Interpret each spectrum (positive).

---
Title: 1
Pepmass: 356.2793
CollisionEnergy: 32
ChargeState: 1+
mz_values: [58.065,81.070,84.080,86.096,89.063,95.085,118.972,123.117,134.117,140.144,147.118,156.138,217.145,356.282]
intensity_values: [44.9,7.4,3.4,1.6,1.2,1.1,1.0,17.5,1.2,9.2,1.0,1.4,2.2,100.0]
label: ["C3H8N+","C6H9+","C5H10N+",null,null,null,null,"C9H15+",null,"C9H18N+",null,null,null,"C20H38NO4+ precursor"]
Annotation: Likely formula C20H37NO4 ([M+H]+, ion C20H38NO4+). Likely class: Fatty Acyls. (p = 0.99). tR 10.9 min.
Ranked candidates for C20H37NO4 [M+H]+: COC(=O)CCCCCCCCC(=O)OC1CC(C)(C)NC(C)(C)C1 (in silico) (0.11) | CCC(C)(CC(C)(C)C(=O)OC)C(=O)OC1CC(C)(C)NC(C)(C)C1 (0.03) | none of these (0.86)

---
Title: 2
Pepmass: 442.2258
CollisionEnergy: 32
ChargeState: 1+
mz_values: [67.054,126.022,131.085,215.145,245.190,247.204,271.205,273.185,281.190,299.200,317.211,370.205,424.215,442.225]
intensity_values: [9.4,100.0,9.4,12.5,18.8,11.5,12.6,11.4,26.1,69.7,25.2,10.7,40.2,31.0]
label: ["C5H7+","C2H8NO3S+","C10H11+",null,"C17H25O+",null,"C19H27O+","C18H25O2+","C20H25O+","C20H27O2+","C20H29O3+","C19H32NO4S+ (loss of C3H4O2)","C22H34NO5S+ (loss of H2O)","C22H36NO6S+ precursor"]
Annotation: The ion is C22H36NO6S+. (p = 0.97). tR 10.9 min.

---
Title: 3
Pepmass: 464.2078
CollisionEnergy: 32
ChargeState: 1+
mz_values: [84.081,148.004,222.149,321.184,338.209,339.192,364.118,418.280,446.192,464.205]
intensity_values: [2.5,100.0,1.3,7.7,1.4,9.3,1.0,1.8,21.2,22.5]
label: [null,null,null,null,null,"C20H28NaO3+",null,null,null,"C22H35NNaO6S+ precursor"]
Annotation: Likely formula C22H35NO6S ([M+Na]+, ion C22H35NNaO6S+). (p = 0.97). tR 10.9 min.

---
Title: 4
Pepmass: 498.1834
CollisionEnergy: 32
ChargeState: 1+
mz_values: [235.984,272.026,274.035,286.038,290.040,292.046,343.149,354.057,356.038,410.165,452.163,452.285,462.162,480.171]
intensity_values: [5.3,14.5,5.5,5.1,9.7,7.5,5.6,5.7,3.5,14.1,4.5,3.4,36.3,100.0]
label: [null,null,null,null,"C13H9FN3O2S+",null,null,"C15H9FN7OS+",null,null,null,null,"C22H21FN9S+ (loss of 2 H2O)","C22H23FN9OS+ (loss of H2O)"]
Annotation: C22H25FN9O2S+ fits the precursor and fragments; [M+H]+ of C22H24FN9O2S. Structure not assigned. tR 10.9 min.

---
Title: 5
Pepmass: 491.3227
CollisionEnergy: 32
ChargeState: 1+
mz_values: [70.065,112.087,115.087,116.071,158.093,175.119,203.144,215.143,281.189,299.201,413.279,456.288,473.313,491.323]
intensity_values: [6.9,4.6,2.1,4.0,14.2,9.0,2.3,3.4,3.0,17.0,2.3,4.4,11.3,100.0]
label: ["C4H8N+","C5H10N3+","C5H11N2O+","C5H10NO2+","C6H12N3O2+","C6H15N4O2+","C14H19O+","C15H19O+","C18H23N3+•","C20H27O2+","C25H37N2O3+ (loss of CH6N2O2)",null,"C26H41N4O4+ (loss of H2O)","C26H43N4O5+ precursor"]
Annotation: Ion formula probably C26H43N4O5+. (p = 0.83). tR 10.9 min.

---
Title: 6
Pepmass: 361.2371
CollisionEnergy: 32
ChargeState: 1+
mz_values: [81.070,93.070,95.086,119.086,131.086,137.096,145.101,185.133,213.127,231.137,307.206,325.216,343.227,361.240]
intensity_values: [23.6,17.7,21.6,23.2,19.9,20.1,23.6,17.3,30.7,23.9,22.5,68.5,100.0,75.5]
label: ["C6H9+","C7H9+","C7H11+","C9H11+","C10H11+","C9H13O+","C11H13+","C14H17+","C15H17O+","C15H19O2+",null,"C22H29O2+ (loss of 2 H2O)","C22H31O3+ (loss of H2O)","C22H33O4+ precursor"]
Annotation: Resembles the [M+H-H2O]+ spectrum of Prostaglandin A1 (CCCCCC(O)C=CC1C=CC(=O)C1CCCCCCC(=O)O, m/z 319.2268); the precursor differs by +C2H2O. (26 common, 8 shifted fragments) That gives C22H33O4+. The scaffold is a hypothesis. tR 10.9 min.

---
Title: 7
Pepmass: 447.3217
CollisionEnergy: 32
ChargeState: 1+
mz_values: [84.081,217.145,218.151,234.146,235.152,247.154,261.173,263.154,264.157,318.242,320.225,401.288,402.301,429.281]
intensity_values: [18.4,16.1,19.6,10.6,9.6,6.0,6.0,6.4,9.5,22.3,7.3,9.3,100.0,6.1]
label: ["C5H10N+",null,null,null,null,null,null,null,null,"C20H32NO2+",null,null,"C25H40NO3+ (loss of CH3NO)",null]
Annotation: The ion is C26H43N2O4+. Another ion of the same compound would help confirm this. (p = 0.90). tR 11.0 min.

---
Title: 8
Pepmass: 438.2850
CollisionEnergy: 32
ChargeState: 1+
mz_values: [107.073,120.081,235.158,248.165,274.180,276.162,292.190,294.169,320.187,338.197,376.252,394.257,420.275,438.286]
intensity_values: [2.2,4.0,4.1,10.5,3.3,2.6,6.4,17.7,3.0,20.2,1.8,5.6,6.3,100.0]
label: ["C7H9N+•","C8H10N+",null,"C15H22NO2+","C17H24NO2+",null,"C17H26NO3+","C16H24NO4+",null,"C18H28NO5+",null,null,"C24H38NO5+ (loss of H2O)","C24H40NO6+ precursor"]
Annotation: Level 4: C24H40NO6+. tR 11.0 min.

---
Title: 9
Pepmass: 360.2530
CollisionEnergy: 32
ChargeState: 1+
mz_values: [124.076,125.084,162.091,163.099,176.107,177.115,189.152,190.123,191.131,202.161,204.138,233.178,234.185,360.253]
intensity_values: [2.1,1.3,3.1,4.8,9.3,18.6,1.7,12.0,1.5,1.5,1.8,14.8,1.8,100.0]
label: ["C7H10NO+",null,"C10H12NO+","C10H13NO+•","C11H14NO+",null,null,"C12H16NO+",null,null,"C13H18NO+","C15H23NO+•","C15H24NO+","C22H34NO3+ precursor"]
Annotation: The ion is C22H34NO3+. (p = 0.90). tR 11.0 min.

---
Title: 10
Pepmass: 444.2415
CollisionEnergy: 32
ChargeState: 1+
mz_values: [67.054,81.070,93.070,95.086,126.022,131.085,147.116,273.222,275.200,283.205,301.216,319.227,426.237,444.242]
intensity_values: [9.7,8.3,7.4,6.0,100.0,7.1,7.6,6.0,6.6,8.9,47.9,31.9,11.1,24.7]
label: [null,"C6H9+","C7H9+","C7H11+","C2H8NO3S+","C10H11+","C11H15+",null,null,null,"C20H29O2+","C20H31O3+",null,"C22H38NO6S+ precursor"]
Annotation: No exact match. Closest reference: FA 18:3 amide of taurine ([M+H]+ 386.2360), shifted by +58.0055 (+C2H2O2). 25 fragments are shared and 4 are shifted. So [M+H]+ of C22H37NO6S. Treat the relationship as a lead only. tR 11.0 min.

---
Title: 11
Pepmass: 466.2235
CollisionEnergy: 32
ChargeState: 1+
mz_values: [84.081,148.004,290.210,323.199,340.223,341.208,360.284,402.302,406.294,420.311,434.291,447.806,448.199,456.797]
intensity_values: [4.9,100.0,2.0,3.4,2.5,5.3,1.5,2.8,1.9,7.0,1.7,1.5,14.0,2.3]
label: ["C5H10N+","C2H7NNaO3S+",null,null,null,"C20H30NaO3+",null,null,null,null,null,null,null,null]
Annotation: Likely formula C22H37NO6S ([M+Na]+, ion C22H37NNaO6S+). (p = 0.94). tR 11.1 min.

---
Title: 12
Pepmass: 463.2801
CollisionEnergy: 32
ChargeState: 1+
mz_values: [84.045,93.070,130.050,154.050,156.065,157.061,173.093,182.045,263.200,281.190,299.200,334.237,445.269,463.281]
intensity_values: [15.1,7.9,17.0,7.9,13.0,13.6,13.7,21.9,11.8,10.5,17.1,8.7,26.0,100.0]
label: ["C4H6NO+","C7H9+","C5H8NO3+","C7H8NO3+","C7H10NO3+","C6H9N2O3+","C7H13N2O3+","C8H8NO4+","C17H27O2+","C20H25O+","C20H27O2+","C20H32NO3+","C25H37N2O5+ (loss of H2O)","C25H39N2O6+ precursor"]
Annotation: Ion formula probably C25H39N2O6+. Another ion of the same compound would help confirm this. (p = 0.76). tR 11.2 min.

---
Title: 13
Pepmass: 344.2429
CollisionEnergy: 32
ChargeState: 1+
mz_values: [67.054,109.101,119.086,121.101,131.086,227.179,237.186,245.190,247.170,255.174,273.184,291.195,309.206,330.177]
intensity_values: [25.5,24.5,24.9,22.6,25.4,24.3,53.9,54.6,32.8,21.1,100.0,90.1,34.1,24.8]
label: ["C5H7+","C8H13+","C9H11+","C9H13+","C10H11+","C17H23+","C15H25O2+","C17H25O+ (loss of CH9NO4)","C16H23O2+ (loss of C2H11NO3)","C18H23O+ (loss of H11NO4)","C18H25O2+ (loss of H9NO3)","C18H27O3+ (loss of 2 H2O + NH3)","C18H29O4+ (loss of H2O + NH3)",null]
Annotation: Likely formula C18H30O5 ([M+NH4]+, ion C18H34NO5+). Likely class: Fatty Acyls. (p = 0.97). tR 11.3 min.

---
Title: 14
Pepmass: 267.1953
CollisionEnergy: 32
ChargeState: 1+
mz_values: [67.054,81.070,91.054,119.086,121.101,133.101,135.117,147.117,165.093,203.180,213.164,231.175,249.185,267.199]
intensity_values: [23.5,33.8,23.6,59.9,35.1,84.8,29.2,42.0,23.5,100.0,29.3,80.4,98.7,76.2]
label: ["C5H7+","C6H9+","C7H7+","C9H11+","C9H13+","C10H13+","C10H15+","C11H15+",null,"C15H23+ (loss of CH2O2 + H2O)","C16H21+ (loss of 3 H2O)","C16H23O+ (loss of 2 H2O)","C16H25O2+ (loss of H2O)","C16H27O3+ precursor"]
Annotation: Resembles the [M+H-H2O]+ spectrum of 12,15-dihydroxy-7-methyl-8-oxabicyclo[11.3.0]hexadeca-2,10-dien-9-one (CC1CCCC=CC2CC(O)CC2C(O)C=CC(=O)O1, m/z 263.1642); the precursor differs by +H4. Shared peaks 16, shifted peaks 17. Ion formula C16H27O3+. Likely change: four more hydrogens. The link is tentative. tR 11.3 min.

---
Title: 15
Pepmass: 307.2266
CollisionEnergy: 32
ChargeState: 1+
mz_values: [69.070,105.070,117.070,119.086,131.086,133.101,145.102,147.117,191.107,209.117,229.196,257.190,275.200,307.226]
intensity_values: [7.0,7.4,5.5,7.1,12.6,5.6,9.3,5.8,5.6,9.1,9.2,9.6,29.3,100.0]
label: ["C5H9+","C8H9+","C9H9+","C9H11+","C10H11+","C10H13+","C11H13+","C11H15+","C12H15O2+","C12H17O3+ (loss of C7H14)",null,"C18H25O+ (loss of CH6O2)","C18H27O2+ (loss of CH4O)","C19H31O3+ precursor"]
Annotation: The ion is C19H31O3+. (p = 1.00). tR 11.3 min.

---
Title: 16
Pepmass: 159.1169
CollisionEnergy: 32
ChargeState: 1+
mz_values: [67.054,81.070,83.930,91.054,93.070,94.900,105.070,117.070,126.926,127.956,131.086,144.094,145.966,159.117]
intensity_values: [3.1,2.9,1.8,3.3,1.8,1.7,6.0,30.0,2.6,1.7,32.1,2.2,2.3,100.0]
label: ["C5H7+ (loss of C7H8)","C6H9+ (loss of C6H6)",null,"C7H7+ (loss of C5H8)","C7H9+ (loss of C5H6)",null,"C8H9+ (loss of C4H6)","C9H9+ (loss of C3H6)",null,null,"C10H11+ (loss of C2H4)",null,null,"C12H15+ precursor"]
Annotation: The ion is C12H15+. (p = 1.00). tR 11.3 min.

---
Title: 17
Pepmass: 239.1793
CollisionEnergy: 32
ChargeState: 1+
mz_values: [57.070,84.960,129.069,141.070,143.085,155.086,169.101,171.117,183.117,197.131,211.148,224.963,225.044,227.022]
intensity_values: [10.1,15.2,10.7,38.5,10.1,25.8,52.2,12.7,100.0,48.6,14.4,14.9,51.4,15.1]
label: ["C4H9+",null,"C10H9+","C11H9+ (loss of C7H14)","C11H11+ (loss of C7H12)","C12H11+ (loss of C6H12)","C13H13+ (loss of C5H10)","C13H15+ (loss of C5H8)","C14H15+ (loss of C4H8)",null,"C16H19+ (loss of C2H4)",null,null,null]
Annotation: The ion is C18H23+. (p = 0.98). tR 11.3 min.

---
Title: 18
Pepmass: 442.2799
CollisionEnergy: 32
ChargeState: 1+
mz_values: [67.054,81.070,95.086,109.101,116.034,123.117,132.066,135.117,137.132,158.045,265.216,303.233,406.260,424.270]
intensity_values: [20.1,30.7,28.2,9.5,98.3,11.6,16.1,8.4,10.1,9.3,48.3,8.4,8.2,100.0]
label: ["C5H7+","C6H9+","C7H11+","C8H13+","C4H6NO3+","C9H15+","C5H10NO3+","C10H15+","C10H17+","C6H8NO4+","C17H29O2+","C20H31O2+","C23H36NO5+ (loss of 2 H2O)","C23H38NO6+ (loss of H2O)"]
Annotation: The ion is C23H40NO7+. (p = 0.90). tR 11.3 min.

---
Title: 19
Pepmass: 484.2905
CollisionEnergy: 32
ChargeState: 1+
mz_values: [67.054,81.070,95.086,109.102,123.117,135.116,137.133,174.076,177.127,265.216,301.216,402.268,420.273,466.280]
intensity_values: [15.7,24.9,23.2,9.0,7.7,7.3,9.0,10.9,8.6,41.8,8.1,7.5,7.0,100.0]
label: ["C5H7+","C6H9+","C7H11+","C8H13+","C9H15+","C10H15+","C10H17+","C7H12NO4+","C12H17O+","C17H29O2+","C20H29O2+",null,"C24H38NO5+ (loss of CH2O2 + H2O)","C25H40NO7+ (loss of H2O)"]
Annotation: Ion formula probably C25H42NO8+. (p = 0.59). tR 11.4 min.

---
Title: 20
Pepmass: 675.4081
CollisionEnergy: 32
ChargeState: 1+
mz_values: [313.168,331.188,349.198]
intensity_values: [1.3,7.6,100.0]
label: [null,"C18H28NaO4+","C18H30NaO5+"]
Annotation: The ion is C36H60NaO10+. (p = 0.94). tR 11.4 min.

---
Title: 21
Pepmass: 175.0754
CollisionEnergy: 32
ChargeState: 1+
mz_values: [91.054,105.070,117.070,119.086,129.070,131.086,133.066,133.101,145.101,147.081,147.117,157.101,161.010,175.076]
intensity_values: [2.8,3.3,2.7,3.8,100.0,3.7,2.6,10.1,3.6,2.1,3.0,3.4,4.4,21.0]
label: [null,null,null,null,"C10H9+ (loss of CH2O2)",null,null,null,null,null,null,null,null,"C11H11O2+ precursor"]
Annotation: The ion is C11H11O2+. (p = 1.00). tR 11.4 min.

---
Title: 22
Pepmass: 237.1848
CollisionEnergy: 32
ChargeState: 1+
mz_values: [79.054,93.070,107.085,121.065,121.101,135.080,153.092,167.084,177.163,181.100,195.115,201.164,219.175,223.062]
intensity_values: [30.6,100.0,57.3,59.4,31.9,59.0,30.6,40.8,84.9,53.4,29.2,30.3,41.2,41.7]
label: ["C6H7+","C7H9+","C8H11+","C8H9O+","C9H13+","C9H11O+",null,null,"C13H21+ (loss of C2H4O2)",null,null,"C15H21+ (loss of 2 H2O)","C15H23O+ (loss of H2O)",null]
Annotation: The ion is C15H25O2+. (p = 1.00). tR 11.4 min.

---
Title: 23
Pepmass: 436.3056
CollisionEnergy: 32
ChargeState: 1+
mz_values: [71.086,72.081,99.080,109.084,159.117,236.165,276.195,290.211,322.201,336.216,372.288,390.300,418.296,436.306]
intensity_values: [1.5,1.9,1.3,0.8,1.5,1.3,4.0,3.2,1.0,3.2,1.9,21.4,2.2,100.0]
label: ["C5H11+","C4H10N+","C6H11O+",null,"C12H15+","C14H22NO2+","C17H26NO2+","C18H28NO2+","C18H28NO4+",null,null,"C24H40NO3+ (loss of CH2O2)","C25H40NO4+ (loss of H2O)","C25H42NO5+ precursor"]
Annotation: The ion is C25H42NO5+. (p = 0.99). tR 11.4 min.

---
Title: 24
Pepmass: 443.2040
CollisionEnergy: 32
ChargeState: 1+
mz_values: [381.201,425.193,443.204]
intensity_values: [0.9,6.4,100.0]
label: [null,"C23H30NaO6+ (loss of H2O)","C23H32NaO7+ precursor"]
Annotation: The ion is C23H32NaO7+. (p = 0.95). tR 11.5 min.

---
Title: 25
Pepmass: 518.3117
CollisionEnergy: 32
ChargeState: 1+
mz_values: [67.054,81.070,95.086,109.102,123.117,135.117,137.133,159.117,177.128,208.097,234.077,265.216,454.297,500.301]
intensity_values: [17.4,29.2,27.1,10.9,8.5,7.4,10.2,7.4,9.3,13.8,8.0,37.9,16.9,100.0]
label: ["C5H7+","C6H9+","C7H11+","C8H13+","C9H15+","C10H15+","C10H17+","C12H15+","C12H17O+","C11H14NO3+","C12H12NO4+","C17H29O2+","C28H40NO4+ (loss of CH2O2 + H2O)","C29H42NO6+ (loss of H2O)"]
Annotation: Ion formula probably C29H44NO7+. (p = 0.87). tR 11.5 min.

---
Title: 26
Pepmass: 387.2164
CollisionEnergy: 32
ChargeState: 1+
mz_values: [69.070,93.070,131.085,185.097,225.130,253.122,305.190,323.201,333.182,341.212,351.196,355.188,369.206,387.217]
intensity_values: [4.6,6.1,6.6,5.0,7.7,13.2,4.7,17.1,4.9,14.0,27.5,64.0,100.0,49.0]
label: ["C5H9+","C7H9+","C10H11+","C13H13O+",null,"C17H17O2+","C22H25O+ (loss of CH6O4)","C22H27O2+ (loss of CH2O2 + H2O)",null,"C22H29O3+ (loss of CH2O2)","C23H27O3+ (loss of 2 H2O)",null,"C23H29O4+ (loss of H2O)","C23H31O5+ precursor"]
Annotation: The ion is C23H31O5+. (p = 0.90). tR 11.6 min.

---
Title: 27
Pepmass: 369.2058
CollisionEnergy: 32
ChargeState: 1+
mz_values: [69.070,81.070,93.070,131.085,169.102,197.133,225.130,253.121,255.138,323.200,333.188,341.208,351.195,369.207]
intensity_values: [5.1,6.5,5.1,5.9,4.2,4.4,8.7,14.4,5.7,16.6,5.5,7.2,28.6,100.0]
label: ["C5H9+","C6H9+","C7H9+","C10H11+","C13H13+","C15H17+",null,null,"C17H19O2+","C22H27O2+ (loss of CH2O2)",null,null,"C23H27O3+ (loss of H2O)","C23H29O4+ precursor"]
Annotation: The ion is C23H29O4+. (p = 0.99) May be an in-source fragment of scan 26. tR 11.6 min.

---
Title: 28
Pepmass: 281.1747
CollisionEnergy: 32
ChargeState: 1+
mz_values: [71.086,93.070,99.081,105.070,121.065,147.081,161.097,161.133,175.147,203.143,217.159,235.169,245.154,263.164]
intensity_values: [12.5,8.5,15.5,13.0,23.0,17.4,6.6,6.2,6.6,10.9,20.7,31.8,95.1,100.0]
label: [null,"C7H9+","C6H11O+","C8H9+","C8H9O+","C10H11O+","C11H13O+","C12H17+",null,null,"C15H21O+ (loss of CH2O2 + H2O)","C15H23O2+ (loss of CH2O2)","C16H21O2+ (loss of 2 H2O)","C16H23O3+ (loss of H2O)"]
Annotation: Level 3: related to the [M+H]+ ion of 9a-hydroxy-3,4a,5-trimethyl-5,6,7,8,8a,9-hexahydro-4H-benzo[f][1]benzofuran-2-one, CC1=C2CC3(C)C(C)CCCC3CC2(O)OC1=O, with +CH2O (+30.0106 Da). (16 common, 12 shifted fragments) That gives C16H24O4 ([M+H]+). The scaffold is a hypothesis. tR 11.6 min.

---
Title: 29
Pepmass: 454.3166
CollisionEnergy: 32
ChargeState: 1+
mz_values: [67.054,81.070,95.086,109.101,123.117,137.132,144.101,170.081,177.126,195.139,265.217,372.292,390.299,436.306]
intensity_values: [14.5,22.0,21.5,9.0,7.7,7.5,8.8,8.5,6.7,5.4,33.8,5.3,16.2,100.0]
label: ["C5H7+","C6H9+","C7H11+","C8H13+","C9H15+","C10H17+","C7H14NO2+","C8H12NO3+",null,"C12H19O2+","C17H29O2+",null,null,"C25H42NO5+ (loss of H2O)"]
Annotation: Ion formula probably C25H44NO6+. (p = 0.59). tR 11.7 min.

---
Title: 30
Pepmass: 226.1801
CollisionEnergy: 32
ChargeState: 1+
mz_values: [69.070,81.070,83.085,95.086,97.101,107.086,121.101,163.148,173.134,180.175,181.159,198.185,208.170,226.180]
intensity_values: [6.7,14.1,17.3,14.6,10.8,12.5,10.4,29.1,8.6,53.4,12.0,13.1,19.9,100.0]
label: ["C5H9+","C6H9+","C6H11+","C7H11+","C7H13+","C8H11+","C9H13+","C12H19+ (loss of CH5NO2)","C13H17+ (loss of 2 H2O + NH3)","C12H22N+ (loss of CH2O2)","C12H21O+ (loss of CH3NO)","C12H24NO+ (loss of CO)","C13H22NO+ (loss of H2O)","C13H24NO2+ precursor"]
Annotation: The ion is C13H24NO2+. (p = 0.99). tR 11.7 min.

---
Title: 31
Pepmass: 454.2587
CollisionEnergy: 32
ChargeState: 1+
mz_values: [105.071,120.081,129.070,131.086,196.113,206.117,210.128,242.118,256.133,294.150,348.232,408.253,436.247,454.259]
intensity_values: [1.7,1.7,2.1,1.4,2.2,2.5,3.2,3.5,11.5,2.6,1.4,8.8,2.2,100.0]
label: ["C8H9+","C8H10N+","C10H9+","C10H11+","C14H14N+","C12H16NO2+","C15H16N+","C15H16NO2+","C16H18NO2+","C19H20NO2+","C24H30NO+","C26H34NO3+ (loss of CH2O2)","C27H34NO4+ (loss of H2O)","C27H36NO5+ precursor"]
Annotation: The ion is C27H36NO5+. (p = 0.99). tR 11.8 min.

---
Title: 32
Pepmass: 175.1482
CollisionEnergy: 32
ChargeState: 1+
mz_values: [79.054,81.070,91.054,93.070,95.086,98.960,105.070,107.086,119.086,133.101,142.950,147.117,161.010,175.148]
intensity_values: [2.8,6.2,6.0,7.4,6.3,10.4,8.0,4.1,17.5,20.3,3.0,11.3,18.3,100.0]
label: ["C6H7+ (loss of C7H12)","C6H9+ (loss of C7H10)","C7H7+ (loss of C6H12)","C7H9+ (loss of C6H10)","C7H11+ (loss of C6H8)",null,"C8H9+ (loss of C5H10)","C8H11+ (loss of C5H8)","C9H11+ (loss of C4H8)","C10H13+ (loss of C3H6)",null,"C11H15+ (loss of C2H4)",null,"C13H19+ precursor"]
Annotation: The ion is C13H19+. (p = 0.99). tR 11.9 min.

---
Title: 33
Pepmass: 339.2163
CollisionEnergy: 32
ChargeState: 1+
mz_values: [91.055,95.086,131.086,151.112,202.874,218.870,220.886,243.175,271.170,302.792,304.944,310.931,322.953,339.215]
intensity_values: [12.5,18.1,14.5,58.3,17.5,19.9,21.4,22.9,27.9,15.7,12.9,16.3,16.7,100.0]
label: ["C7H7+","C7H11+","C10H11+","C10H15O+",null,null,null,"C17H23O+ (loss of C2H8O4)","C18H23O2+ (loss of CH8O3)",null,null,null,null,"C19H31O5+ precursor"]
Annotation: The ion is C19H31O5+. (p = 0.90). tR 12.0 min.

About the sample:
Species: Homo sapiens
MS platform: Thermo Q Exactive HF-X Orbitrap
This injection: material: seminal plasma; birth outcome: Live birth; clinical group: normal semen quality; chromatography: Reversed phase; Acquity UPLC HSS T3 C18 (100 x 2.1mm, 1.8um); seminal quality: NSQ
Project: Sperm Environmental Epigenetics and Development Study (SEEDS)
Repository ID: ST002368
